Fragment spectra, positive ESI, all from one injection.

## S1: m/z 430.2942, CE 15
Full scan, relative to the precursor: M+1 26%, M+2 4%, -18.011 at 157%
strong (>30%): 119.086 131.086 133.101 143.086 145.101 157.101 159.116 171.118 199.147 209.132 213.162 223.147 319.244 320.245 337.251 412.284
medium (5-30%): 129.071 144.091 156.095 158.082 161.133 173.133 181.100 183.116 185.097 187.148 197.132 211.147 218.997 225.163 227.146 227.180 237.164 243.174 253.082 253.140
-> Composition C26H40NO4+; not identified further. Class: Steroids and steroid derivatives. Confidence 1.00. It comes off at 384 s.
Peaks:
119.086: C9H11+
129.071: C10H9+
131.086: C10H11+
133.101: C10H13+
143.086: C11H11+
145.101: C11H13+
157.101: C12H13+
158.082: C7H12NO3+
159.116: C12H15+
161.133: C12H17+
171.118: C13H15+
173.133: C13H17+
181.100: C14H13+
183.116: C14H15+
185.097: C13H13O+
187.148: C14H19+
197.132: C15H17+
199.147: C15H19+
209.132: C16H17+
211.147: C16H19+
223.147: C17H19+
225.163: C17H21+
227.180: C17H23+
237.164: C18H21+
243.174: C17H23O+
319.244: C24H31+
337.251: C24H33O+ loss of C2H7NO3
412.284: C26H38NO3+ loss of H2O

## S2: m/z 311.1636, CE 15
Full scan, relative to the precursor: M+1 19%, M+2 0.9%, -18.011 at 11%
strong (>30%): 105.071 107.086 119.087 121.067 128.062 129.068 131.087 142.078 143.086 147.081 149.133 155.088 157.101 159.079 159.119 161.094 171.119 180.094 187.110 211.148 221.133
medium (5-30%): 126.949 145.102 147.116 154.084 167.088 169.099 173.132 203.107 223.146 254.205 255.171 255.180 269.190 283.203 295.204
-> Composition C20H23O3+; not identified further. Confidence 1.00. It comes off at 353 s.
Peaks:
105.071: C8H9+
107.086: C8H11+
119.087: C9H11+
131.087: C10H11+
143.086: C11H11+
145.102: C11H13+
147.081: C10H11O+
147.116: C11H15+
149.133: C11H17+
157.101: C12H13+
159.079: C11H11O+
173.132: C13H17+
187.110: C13H15O+
203.107: C13H15O2+
211.148: C16H19+
221.133: C17H17+ loss of C3H6O3

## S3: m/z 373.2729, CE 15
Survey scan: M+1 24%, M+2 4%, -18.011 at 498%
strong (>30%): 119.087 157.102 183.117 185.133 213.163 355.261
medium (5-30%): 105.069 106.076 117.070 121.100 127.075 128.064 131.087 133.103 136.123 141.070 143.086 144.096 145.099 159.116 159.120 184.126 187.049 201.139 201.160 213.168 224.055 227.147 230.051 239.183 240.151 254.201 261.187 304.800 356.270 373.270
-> cholic acid, CC(CCC(=O)O)C1CCC2C3C(O)CC4CC(O)CCC4(C)C3CC(O)C12C or a close isomer (C24H40O5, [M+H-2H2O]+). Class: Steroids and steroid derivatives. Confidence 0.93. It comes off at 409 s.
Structure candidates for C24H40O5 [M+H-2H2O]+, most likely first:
cholic acid, CC(CCC(=O)O)C1CCC2C3C(O)CC4CC(O)CCC4(C)C3CC(O)C12C, p=44%
3a,7a,14a-(OH)3-5b-cholanic acid, CC(CCC(=O)O)C1CCC2(O)C3C(O)CC4CC(O)CCC4(C)C3CCC12C, p=5%
avicholic acid, CC(CCC(=O)O)C1C(O)CC2C3C(O)CC4CC(O)CCC4(C)C3CCC21C, p=4%
CC(CCC(=O)O)C1CC2C3C(O)CC4CC(O)CCC4(C)C3CC(O)C2(C)C1, p=4%
not listed, p=43%
Peaks:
105.069: C8H9+
117.070: C9H9+
119.087: C9H11+
121.100: C9H13+
127.075: C7H11O2+
141.070: C11H9+
143.086: C11H11+
157.102: C12H13+
159.116: C12H15+
183.117: C14H15+
185.133: C14H17+
213.163: C16H21+
261.187: C17H25O2+
355.261: C24H35O2+ loss of H2O
373.270: C24H37O3+ (precursor)

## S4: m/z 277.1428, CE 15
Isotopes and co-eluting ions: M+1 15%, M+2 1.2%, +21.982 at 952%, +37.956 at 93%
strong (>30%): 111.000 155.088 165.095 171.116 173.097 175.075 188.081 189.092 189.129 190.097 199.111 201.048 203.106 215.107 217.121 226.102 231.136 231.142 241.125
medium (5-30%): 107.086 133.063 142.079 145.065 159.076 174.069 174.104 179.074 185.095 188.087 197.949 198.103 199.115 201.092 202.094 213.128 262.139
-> Composition C16H21O4+; not identified further. Confidence 0.93. It comes off at 453 s.
Peaks:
107.086: C8H11+
145.065: C10H9O+
171.116: C13H15+
173.097: C12H13O+
175.075: C11H11O2+
185.095: C13H13O+ loss of C3H8O3
189.092: C12H13O2+ loss of C4H8O2
189.129: C13H17O+ loss of C3H4O3
199.111: C14H15O+ loss of C2H6O3
201.092: C13H13O2+ loss of C3H8O2
203.106: C13H15O2+ loss of C3H6O2
213.128: C15H17O+ loss of CH2O2 + H2O
215.107: C14H15O2+ loss of C2H6O2
217.121: C14H17O2+ loss of C2H4O2

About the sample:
Mass spectrometer: Waters SYNAPT G2-S
